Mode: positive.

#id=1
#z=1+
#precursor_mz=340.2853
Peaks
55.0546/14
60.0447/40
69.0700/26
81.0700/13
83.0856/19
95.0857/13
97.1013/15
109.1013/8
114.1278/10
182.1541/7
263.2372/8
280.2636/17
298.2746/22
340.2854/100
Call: Composition C20H38NO3+; not identified further. Retention 404 s.
Annotated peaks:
55.0546 C4H7+
60.0447 C2H6NO+
69.0700 C5H9+
81.0700 C6H9+
83.0856 C6H11+
95.0857 C7H11+
97.1013 C7H13+
109.1013 C8H13+
114.1278 C7H16N+
182.1541 C11H20NO+
263.2372 C18H31O+ (C2H7NO2 lost)
280.2636 C18H34NO+ (C2H4O2 lost)
298.2746 C18H36NO2+ (C2H2O lost)
340.2854 precursor

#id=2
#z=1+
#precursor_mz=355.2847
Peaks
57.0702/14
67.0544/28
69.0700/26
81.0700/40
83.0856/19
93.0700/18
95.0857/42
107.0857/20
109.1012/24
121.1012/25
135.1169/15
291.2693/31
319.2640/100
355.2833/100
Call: Level 3: related to the [M+H]+ ion of Neodihydroprotolichesterinic acid, CC1C(=O)OC(CCCCCCCCCC(C)(C)C)C1C(=O)O, with +C2H4 (+28.0313 Da). That gives C21H38O4 ([M+H]+). The scaffold is a hypothesis. Retention 404 s.
Annotated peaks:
57.0702 C4H9+
67.0544 C5H7+
69.0700 C5H9+
81.0700 C6H9+
83.0856 C6H11+
93.0700 C7H9+
95.0857 C7H11+
107.0857 C8H11+
109.1012 C8H13+
121.1012 C9H13+
135.1169 C10H15+
291.2693 C20H35O+ (CH2O2 + H2O lost)
319.2640 C21H35O2+ (2 H2O lost)
355.2833 precursor

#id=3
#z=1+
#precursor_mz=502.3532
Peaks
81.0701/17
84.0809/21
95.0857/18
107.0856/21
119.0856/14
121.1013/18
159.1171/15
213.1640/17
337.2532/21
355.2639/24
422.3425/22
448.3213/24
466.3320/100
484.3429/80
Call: Composition C30H48NO5+; not identified further. Class: Steroids and steroid derivatives. Retention 405 s.
Annotated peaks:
81.0701 C6H9+
84.0809 C5H10N+
95.0857 C7H11+
107.0856 C8H11+
119.0856 C9H11+
121.1013 C9H13+
159.1171 C12H15+
213.1640 C16H21+
337.2532 C24H33O+
355.2639 C24H35O2+
422.3425 C29H44NO+ (CH4O4 lost)
448.3213 C30H42NO2+ (3 H2O lost)
466.3320 C30H44NO3+ (2 H2O lost)
484.3429 C30H46NO4+ (H2O lost)

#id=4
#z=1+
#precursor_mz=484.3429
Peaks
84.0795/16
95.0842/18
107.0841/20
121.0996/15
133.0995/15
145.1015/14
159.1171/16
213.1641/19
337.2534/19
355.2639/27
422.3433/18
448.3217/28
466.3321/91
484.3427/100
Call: Composition C30H46NO4+; not identified further. Retention 405 s.
Annotated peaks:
145.1015 C11H13+
159.1171 C12H15+
213.1641 C16H21+
337.2534 C24H33O+
355.2639 C24H35O2+
422.3433 C29H44NO+ (CH2O3 lost)
448.3217 C30H42NO2+ (2 H2O lost)
466.3321 C30H44NO3+ (H2O lost)
484.3427 precursor

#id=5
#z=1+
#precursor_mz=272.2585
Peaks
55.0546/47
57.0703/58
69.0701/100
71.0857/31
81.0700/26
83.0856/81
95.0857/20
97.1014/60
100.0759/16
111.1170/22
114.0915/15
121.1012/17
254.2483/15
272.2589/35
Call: Composition C16H34NO2+; not identified further. Retention 406 s.
Annotated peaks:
55.0546 C4H7+
57.0703 C4H9+
69.0701 C5H9+
71.0857 C5H11+
81.0700 C6H9+
83.0856 C6H11+
95.0857 C7H11+
97.1014 C7H13+
111.1170 C8H15+
121.1012 C9H13+
254.2483 C16H32NO+ (H2O lost)
272.2589 precursor

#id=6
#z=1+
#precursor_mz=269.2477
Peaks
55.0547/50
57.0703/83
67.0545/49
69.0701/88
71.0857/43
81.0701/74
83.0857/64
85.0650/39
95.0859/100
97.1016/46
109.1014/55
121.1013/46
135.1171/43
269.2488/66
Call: Composition C17H33O2+; not identified further. Class: Fatty Acyls. Retention 407 s.
Possible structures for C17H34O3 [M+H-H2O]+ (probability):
methyl 7-hydroxyhexadecanoate, CCCCCCCCCC(O)CCCCCC(=O)OC (7%)
methyl 10-hydroxyhexadecanoate, CCCCCCC(O)CCCCCCCCC(=O)OC (7%)
methyl 8-hydroxyhexadecanoate, CCCCCCCCC(O)CCCCCCC(=O)OC (6%)
methyl 6-hydroxyhexadecanoate, CCCCCCCCCCC(O)CCCCC(=O)OC (5%)
methyl 9-hydroxyhexadecanoate, CCCCCCCC(O)CCCCCCCC(=O)OC (3%)
other (72%)
Annotated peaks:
55.0547 C4H7+
57.0703 C4H9+
67.0545 C5H7+
69.0701 C5H9+
71.0857 C5H11+
81.0701 C6H9+
83.0857 C6H11+
85.0650 C5H9O+
95.0859 C7H11+
97.1016 C7H13+
109.1014 C8H13+
121.1013 C9H13+
135.1171 C10H15+
269.2488 precursor

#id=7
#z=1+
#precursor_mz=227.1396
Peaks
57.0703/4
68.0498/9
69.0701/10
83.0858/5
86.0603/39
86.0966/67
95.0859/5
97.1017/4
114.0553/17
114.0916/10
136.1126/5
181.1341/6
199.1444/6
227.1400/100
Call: C11H18N2O3, [M+H]+: cyclo(L-Leu-L-4-Hyp) or an isomer (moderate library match). CC(C)CC1NC(=O)C2CC(O)CN2C1=O. Class: Carboxylic acids and derivatives. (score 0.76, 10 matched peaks). Retention 408 s.
Annotated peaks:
68.0498 C4H6N+
86.0603 C4H8NO+
86.0966 C5H12N+
114.0553 C5H8NO2+
114.0916 C6H12NO+
136.1126 C9H14N+ (C2H5NO3 lost)
181.1341 C10H17N2O+ (CH2O2 lost)
199.1444 C10H19N2O2+ (CO lost)
227.1400 precursor

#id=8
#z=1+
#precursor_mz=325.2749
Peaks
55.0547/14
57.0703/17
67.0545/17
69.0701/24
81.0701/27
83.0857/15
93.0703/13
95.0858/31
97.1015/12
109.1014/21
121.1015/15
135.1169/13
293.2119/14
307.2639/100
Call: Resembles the [M+H-H2O]+ spectrum of FA 16:1 (m/z 237.2213); the precursor differs by +C4H8O2. Ion formula C20H37O3+. The link is tentative. Retention 408 s.
Annotated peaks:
55.0547 C4H7+
57.0703 C4H9+
67.0545 C5H7+
69.0701 C5H9+
81.0701 C6H9+
83.0857 C6H11+
93.0703 C7H9+
95.0858 C7H11+
97.1015 C7H13+
109.1014 C8H13+
121.1015 C9H13+
135.1169 C10H15+
307.2639 C20H35O2+ (H2O lost)

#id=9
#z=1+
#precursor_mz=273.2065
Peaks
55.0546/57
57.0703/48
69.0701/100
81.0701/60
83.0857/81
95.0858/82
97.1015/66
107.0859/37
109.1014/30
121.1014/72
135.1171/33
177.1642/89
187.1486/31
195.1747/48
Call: Composition C15H29O4+; not identified further. Class: Fatty Acyls. Retention 409 s.
Annotated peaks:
55.0546 C4H7+
57.0703 C4H9+
69.0701 C5H9+
81.0701 C6H9+
83.0857 C6H11+
95.0858 C7H11+
97.1015 C7H13+
107.0859 C8H11+
109.1014 C8H13+
121.1014 C9H13+
135.1171 C10H15+
177.1642 C13H21+ (C2H8O4 lost)
187.1486 C14H19+ (CH10O4 lost)
195.1747 C13H23O+ (C2H6O3 lost)

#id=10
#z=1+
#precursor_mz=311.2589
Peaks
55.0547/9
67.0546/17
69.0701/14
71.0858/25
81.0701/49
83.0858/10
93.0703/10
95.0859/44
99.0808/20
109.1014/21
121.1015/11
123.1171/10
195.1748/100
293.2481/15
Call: Composition C19H35O3+; not identified further. Retention 410 s.
Annotated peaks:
55.0547 C4H7+
67.0546 C5H7+
69.0701 C5H9+
71.0858 C5H11+
81.0701 C6H9+
83.0858 C6H11+
93.0703 C7H9+
95.0859 C7H11+
99.0808 C6H11O+
109.1014 C8H13+
121.1015 C9H13+
123.1171 C9H15+
195.1748 C13H23O+
293.2481 C19H33O2+ (H2O lost)

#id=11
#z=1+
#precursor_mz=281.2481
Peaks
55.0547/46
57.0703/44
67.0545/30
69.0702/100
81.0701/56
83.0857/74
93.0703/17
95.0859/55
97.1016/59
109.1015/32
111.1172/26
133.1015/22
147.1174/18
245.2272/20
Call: Composition C18H33O2+; not identified further. Class: Fatty Acyls. Retention 410 s.
Annotated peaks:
55.0547 C4H7+
57.0703 C4H9+
67.0545 C5H7+
69.0702 C5H9+
81.0701 C6H9+
83.0857 C6H11+
93.0703 C7H9+
95.0859 C7H11+
97.1016 C7H13+
109.1015 C8H13+
111.1172 C8H15+
133.1015 C10H13+
147.1174 C11H15+
245.2272 C18H29+ (2 H2O lost)

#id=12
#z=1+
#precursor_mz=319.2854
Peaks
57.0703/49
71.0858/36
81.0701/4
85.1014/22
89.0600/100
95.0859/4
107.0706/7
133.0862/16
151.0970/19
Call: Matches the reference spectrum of Triethylene Glycol Monododecyl Ether. Formula C18H38O4, ion [M+H]+, structure CCCCCCCCCCCCOCCOCCOCCO. Chain, branch and double-bond positions are not determined. Retention 411 s.
Annotated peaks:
57.0703 C4H9+
71.0858 C5H11+
85.1014 C6H13+
107.0706 C4H11O3+
151.0970 C6H15O4+

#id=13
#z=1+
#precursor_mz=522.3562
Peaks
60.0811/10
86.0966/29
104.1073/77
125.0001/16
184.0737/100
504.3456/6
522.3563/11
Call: Level 3: LPC 18:1 | C26H52NO7P | [M+H]+. Retention 411 s.
Annotated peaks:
60.0811 C3H10N+
86.0966 C5H12N+
104.1073 C5H14NO+
125.0001 C2H6O4P+
184.0737 C5H15NO4P+
504.3456 C26H51NO6P+ (H2O lost)
522.3563 precursor

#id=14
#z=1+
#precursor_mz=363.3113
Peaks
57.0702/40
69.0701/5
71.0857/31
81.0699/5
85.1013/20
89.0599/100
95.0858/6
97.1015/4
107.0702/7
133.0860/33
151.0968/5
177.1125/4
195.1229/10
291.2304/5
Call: Formula C20H42O5, ion [M+H]+. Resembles 3,6,9,12-Tetraoxatetracosan-1-ol (CCCCCCCCCCCCOCCOCCOCCOCCO) but not peak for peak; possibly an isomer. Chain isomers are possible. Retention 413 s.
Annotated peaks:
57.0702 C4H9+
69.0701 C5H9+
71.0857 C5H11+
85.1013 C6H13+
97.1015 C7H13+
107.0702 C4H11O3+
151.0968 C6H15O4+
195.1229 C8H19O5+

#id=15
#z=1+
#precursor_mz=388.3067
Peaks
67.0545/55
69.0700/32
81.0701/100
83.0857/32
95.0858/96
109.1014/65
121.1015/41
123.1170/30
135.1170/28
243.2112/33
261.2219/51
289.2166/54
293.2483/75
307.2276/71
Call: Likely formula C21H38O5 ([M+NH4]+, ion C21H42NO5+). Retention 414 s.
Annotated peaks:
67.0545 C5H7+
69.0700 C5H9+
81.0701 C6H9+
83.0857 C6H11+
95.0858 C7H11+
109.1014 C8H13+
121.1015 C9H13+
123.1170 C9H15+
135.1170 C10H15+
243.2112 C18H27+
261.2219 C18H29O+
289.2166 C19H29O2+ (C2H13NO3 lost)
293.2483 C19H33O2+ (C2H9NO3 lost)
307.2276 C19H31O3+ (C2H11NO2 lost)

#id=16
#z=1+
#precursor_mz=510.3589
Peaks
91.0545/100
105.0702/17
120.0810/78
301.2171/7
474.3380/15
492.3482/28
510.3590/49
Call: Tentative composition C32H48NO4+. Retention 414 s.
Annotated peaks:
91.0545 C7H7+
105.0702 C8H9+
120.0810 C8H10N+
301.2171 C20H29O2+
474.3380 C32H44NO2+ (2 H2O lost)
492.3482 C32H46NO3+ (H2O lost)
510.3590 precursor

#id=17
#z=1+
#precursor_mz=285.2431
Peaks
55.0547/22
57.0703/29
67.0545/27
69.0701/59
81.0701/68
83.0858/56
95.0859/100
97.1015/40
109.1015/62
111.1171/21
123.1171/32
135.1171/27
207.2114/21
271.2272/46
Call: Composition C17H33O3+; not identified further. Retention 416 s.
Annotated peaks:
55.0547 C4H7+
57.0703 C4H9+
67.0545 C5H7+
69.0701 C5H9+
81.0701 C6H9+
83.0858 C6H11+
95.0859 C7H11+
97.1015 C7H13+
109.1015 C8H13+
111.1171 C8H15+
123.1171 C9H15+
135.1171 C10H15+
207.2114 C15H27+ (C2H6O3 lost)
271.2272 C16H31O3+ (CH2 lost)

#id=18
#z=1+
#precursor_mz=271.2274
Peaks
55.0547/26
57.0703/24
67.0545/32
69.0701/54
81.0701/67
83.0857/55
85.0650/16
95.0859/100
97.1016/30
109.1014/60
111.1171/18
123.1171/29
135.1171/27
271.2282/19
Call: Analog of FA 18:2;O; mass difference -26.0157, -C2H2. Ion C16H31O3+, neutral C16H30O3. Probably C2H2 fewer; the site is not known. Treat the relationship as a lead only. May be an in-source fragment of scan 17. Retention 416 s.
Annotated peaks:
55.0547 C4H7+
57.0703 C4H9+
67.0545 C5H7+
69.0701 C5H9+
81.0701 C6H9+
83.0857 C6H11+
85.0650 C5H9O+
95.0859 C7H11+
97.1016 C7H13+
109.1014 C8H13+
111.1171 C8H15+
123.1171 C9H15+
135.1171 C10H15+
271.2282 precursor

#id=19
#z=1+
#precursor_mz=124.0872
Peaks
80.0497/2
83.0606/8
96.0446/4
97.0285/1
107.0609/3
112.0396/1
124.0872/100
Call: Composition C6H10N3+; not identified further. Class: Diazines. Retention 417 s.
Annotated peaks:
80.0497 C5H6N+ (CH4N2 lost)
83.0606 C4H7N2+ (C2H3N lost)
107.0609 C6H7N2+ (NH3 lost)
124.0872 precursor

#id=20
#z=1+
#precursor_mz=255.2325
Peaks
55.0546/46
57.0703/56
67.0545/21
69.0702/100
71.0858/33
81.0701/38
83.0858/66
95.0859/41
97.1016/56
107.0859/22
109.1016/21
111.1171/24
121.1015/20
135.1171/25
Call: Composition C16H31O2+; not identified further. Class: Fatty Acyls. Retention 417 s.
Annotated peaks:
55.0546 C4H7+
57.0703 C4H9+
67.0545 C5H7+
69.0702 C5H9+
71.0858 C5H11+
81.0701 C6H9+
83.0858 C6H11+
95.0859 C7H11+
97.1016 C7H13+
107.0859 C8H11+
109.1016 C8H13+
111.1171 C8H15+
121.1015 C9H13+
135.1171 C10H15+

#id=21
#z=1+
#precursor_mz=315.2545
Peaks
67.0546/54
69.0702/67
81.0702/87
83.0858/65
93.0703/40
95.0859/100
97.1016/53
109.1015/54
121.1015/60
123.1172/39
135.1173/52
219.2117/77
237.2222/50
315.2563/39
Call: Likely formula C18H34O4 ([M+H]+, ion C18H35O4+). Retention 417 s.
Annotated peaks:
67.0546 C5H7+
69.0702 C5H9+
81.0702 C6H9+
83.0858 C6H11+
93.0703 C7H9+
95.0859 C7H11+
97.1016 C7H13+
109.1015 C8H13+
121.1015 C9H13+
123.1172 C9H15+
135.1173 C10H15+
219.2117 C16H27+ (C2H8O4 lost)
237.2222 C16H29O+ (C2H6O3 lost)
315.2563 precursor

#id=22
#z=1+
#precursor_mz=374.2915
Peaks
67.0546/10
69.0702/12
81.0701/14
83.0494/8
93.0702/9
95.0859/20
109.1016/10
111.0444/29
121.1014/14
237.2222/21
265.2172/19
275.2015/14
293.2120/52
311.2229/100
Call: Likely formula C20H36O5 ([M+NH4]+, ion C20H40NO5+). Retention 421 s.
Annotated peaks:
67.0546 C5H7+
69.0702 C5H9+
81.0701 C6H9+
83.0494 C5H7O+
93.0702 C7H9+
95.0859 C7H11+
109.1016 C8H13+
111.0444 C6H7O2+
121.1014 C9H13+
237.2222 C16H29O+
265.2172 C17H29O2+
275.2015 C18H27O2+ (C2H13NO3 lost)
293.2120 C18H29O3+ (C2H11NO2 lost)
311.2229 C18H31O4+ (C2H9NO lost)

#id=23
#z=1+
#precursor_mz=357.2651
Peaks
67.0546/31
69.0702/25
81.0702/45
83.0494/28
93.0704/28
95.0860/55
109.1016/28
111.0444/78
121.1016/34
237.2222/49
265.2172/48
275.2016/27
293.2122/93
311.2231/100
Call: Likely formula C20H36O5 ([M+H]+, ion C20H37O5+). Retention 422 s.
Annotated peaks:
67.0546 C5H7+
69.0702 C5H9+
81.0702 C6H9+
83.0494 C5H7O+
93.0704 C7H9+
95.0860 C7H11+
109.1016 C8H13+
111.0444 C6H7O2+
121.1016 C9H13+
237.2222 C16H29O+
265.2172 C17H29O2+ (C3H8O3 lost)
275.2016 C18H27O2+ (C2H10O3 lost)
293.2122 C18H29O3+ (C2H8O2 lost)
311.2231 C18H31O4+ (C2H6O lost)

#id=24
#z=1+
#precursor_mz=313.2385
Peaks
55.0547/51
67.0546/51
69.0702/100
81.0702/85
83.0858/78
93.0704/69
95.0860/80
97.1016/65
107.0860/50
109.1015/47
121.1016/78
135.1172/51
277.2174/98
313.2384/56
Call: Composition C18H33O4+; not identified further. Retention 422 s.
Possible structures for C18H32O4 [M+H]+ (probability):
dimethyl hexadec-2-enedioate, COC(=O)C=CCCCCCCCCCCCCC(=O)OC (26%)
other (74%)
Annotated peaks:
55.0547 C4H7+
67.0546 C5H7+
69.0702 C5H9+
81.0702 C6H9+
83.0858 C6H11+
93.0704 C7H9+
95.0860 C7H11+
97.1016 C7H13+
107.0860 C8H11+
109.1015 C8H13+
121.1016 C9H13+
135.1172 C10H15+
277.2174 C18H29O2+ (2 H2O lost)
313.2384 precursor

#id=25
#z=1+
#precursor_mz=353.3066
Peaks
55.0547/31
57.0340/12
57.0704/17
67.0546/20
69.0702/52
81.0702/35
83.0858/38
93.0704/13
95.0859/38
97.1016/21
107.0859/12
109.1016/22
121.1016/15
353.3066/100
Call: Composition C22H41O3+; not identified further. Class: Glycerolipids. Retention 422 s.
Annotated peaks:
55.0547 C4H7+
57.0340 C3H5O+
57.0704 C4H9+
67.0546 C5H7+
69.0702 C5H9+
81.0702 C6H9+
83.0858 C6H11+
93.0704 C7H9+
95.0859 C7H11+
97.1016 C7H13+
107.0859 C8H11+
109.1016 C8H13+
121.1016 C9H13+
353.3066 precursor

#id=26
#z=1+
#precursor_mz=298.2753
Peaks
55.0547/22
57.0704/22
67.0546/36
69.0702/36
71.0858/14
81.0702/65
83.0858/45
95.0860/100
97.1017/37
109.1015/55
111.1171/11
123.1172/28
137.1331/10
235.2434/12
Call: Composition C18H36NO2+; not identified further. Retention 424 s.
Annotated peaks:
55.0547 C4H7+
57.0704 C4H9+
67.0546 C5H7+
69.0702 C5H9+
71.0858 C5H11+
81.0702 C6H9+
83.0858 C6H11+
95.0860 C7H11+
97.1017 C7H13+
109.1015 C8H13+
111.1171 C8H15+
123.1172 C9H15+
137.1331 C10H17+
235.2434 C17H31+ (CH5NO2 lost)

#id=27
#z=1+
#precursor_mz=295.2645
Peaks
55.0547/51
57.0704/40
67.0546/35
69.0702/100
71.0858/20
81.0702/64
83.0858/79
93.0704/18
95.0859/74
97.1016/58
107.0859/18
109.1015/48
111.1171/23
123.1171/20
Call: Composition C19H35O2+; not identified further. Class: Fatty Acyls. Retention 427 s.
Annotated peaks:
55.0547 C4H7+
57.0704 C4H9+
67.0546 C5H7+
69.0702 C5H9+
71.0858 C5H11+
81.0702 C6H9+
83.0858 C6H11+
93.0704 C7H9+
95.0859 C7H11+
97.1016 C7H13+
107.0859 C8H11+
109.1015 C8H13+
111.1171 C8H15+
123.1171 C9H15+

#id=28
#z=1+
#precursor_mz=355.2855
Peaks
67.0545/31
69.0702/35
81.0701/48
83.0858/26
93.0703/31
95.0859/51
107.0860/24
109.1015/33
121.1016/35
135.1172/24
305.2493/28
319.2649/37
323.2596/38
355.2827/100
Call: Composition C21H39O4+; not identified further. Retention 429 s.
Possible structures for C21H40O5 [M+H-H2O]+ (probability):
11-hydroxyhenicosanedioic acid, O=C(O)CCCCCCCCCC(O)CCCCCCCCCC(=O)O (11%)
other (89%)
Annotated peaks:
67.0545 C5H7+
69.0702 C5H9+
81.0701 C6H9+
83.0858 C6H11+
93.0703 C7H9+
95.0859 C7H11+
107.0860 C8H11+
109.1015 C8H13+
121.1016 C9H13+
135.1172 C10H15+
319.2649 C21H35O2+ (2 H2O lost)
323.2596 C20H35O3+ (CH4O lost)
355.2827 precursor

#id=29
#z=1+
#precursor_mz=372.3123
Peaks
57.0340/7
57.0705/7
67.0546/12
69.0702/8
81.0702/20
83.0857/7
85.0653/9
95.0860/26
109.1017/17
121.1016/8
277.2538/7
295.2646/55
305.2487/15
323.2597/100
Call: Likely formula C21H38O4 ([M+NH4]+, ion C21H42NO4+). Retention 431 s.
Annotated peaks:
57.0340 C3H5O+
57.0705 C4H9+
67.0546 C5H7+
69.0702 C5H9+
81.0702 C6H9+
83.0857 C6H11+
85.0653 C5H9O+
95.0860 C7H11+
109.1017 C8H13+
121.1016 C9H13+
277.2538 C19H33O+ (C2H9NO3 lost)
295.2646 C19H35O2+ (C2H7NO2 lost)
305.2487 C20H33O2+ (CH9NO2 lost)
323.2597 C20H35O3+ (CH7NO lost)

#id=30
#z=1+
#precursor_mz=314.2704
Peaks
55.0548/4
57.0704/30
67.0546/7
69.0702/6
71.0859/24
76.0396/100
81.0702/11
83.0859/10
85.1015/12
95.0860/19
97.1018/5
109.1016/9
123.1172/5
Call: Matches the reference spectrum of N-palmitoylglycine. Formula C18H35NO3, ion [M+H]+, structure CCCCCCCCCCCCCCCC(=O)NCC(=O)O. Chain, branch and double-bond positions are not determined. Belongs to Organic acids and derivatives / Carboxylic acids and derivatives. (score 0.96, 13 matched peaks). Retention 432 s.
Annotated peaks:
55.0548 C4H7+
57.0704 C4H9+
67.0546 C5H7+
69.0702 C5H9+
71.0859 C5H11+
76.0396 C2H6NO2+
81.0702 C6H9+
83.0859 C6H11+
85.1015 C6H13+
95.0860 C7H11+
97.1018 C7H13+
109.1016 C8H13+
123.1172 C9H15+

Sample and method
Sample origin: Ruegeria arenilitoris
Mass spectrometer: Q Exactive Plus
Preparation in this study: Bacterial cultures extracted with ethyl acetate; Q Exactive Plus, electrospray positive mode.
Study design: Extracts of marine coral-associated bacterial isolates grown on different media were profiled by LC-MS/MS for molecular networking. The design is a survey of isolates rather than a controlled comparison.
Run details: method: Q Exactive Plus, positive ESI; extract: ethyl acetate; material: bacterial culture extract from marine coral isolate
Project: 18 Bacterial Strains 03092020
